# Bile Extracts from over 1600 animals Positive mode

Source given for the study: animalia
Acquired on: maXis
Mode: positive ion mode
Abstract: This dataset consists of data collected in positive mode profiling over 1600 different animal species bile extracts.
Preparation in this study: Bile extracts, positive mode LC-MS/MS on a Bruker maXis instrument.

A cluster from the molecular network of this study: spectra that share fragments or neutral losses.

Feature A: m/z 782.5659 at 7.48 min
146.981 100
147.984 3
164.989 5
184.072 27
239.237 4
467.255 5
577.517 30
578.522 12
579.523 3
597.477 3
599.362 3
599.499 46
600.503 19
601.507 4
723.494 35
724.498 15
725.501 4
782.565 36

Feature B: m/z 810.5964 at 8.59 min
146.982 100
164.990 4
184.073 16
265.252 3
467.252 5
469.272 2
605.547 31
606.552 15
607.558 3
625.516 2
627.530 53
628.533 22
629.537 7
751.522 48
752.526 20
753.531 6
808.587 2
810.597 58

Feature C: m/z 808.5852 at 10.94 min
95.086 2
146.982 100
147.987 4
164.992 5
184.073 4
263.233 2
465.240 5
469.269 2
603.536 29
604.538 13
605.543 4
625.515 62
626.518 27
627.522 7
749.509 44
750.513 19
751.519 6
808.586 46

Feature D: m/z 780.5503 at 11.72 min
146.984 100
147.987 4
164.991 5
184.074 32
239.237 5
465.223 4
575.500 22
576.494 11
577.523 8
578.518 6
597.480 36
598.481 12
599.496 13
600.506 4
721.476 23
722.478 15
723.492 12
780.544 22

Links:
B vs A: delta m/z 28.030, +C2H4
C vs A: delta m/z 26.019, +C2H2
A vs D: delta m/z 2.016, +H2

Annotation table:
A: Fragments: 723.494 C39H73NaO8P+, 146.981 C2H5NaO4P+. C42H82NNaO8P+; most likely C42H82NO8P as [M+Na]+. No structure assigned. Class: Glycerophospholipids.
B: Ion formula C44H86NNaO8P+; adduct and structure open. Class: Glycerophospholipids.
C: Assigned ions: 749.509 C41H75NaO8P+, 164.992 C2H7NaO5P+. Ion formula C44H84NNaO8P+; adduct and structure open.
D: Best ion formula, uncertain: C42H80NNaO8P+. Class: Glycerophospholipids.
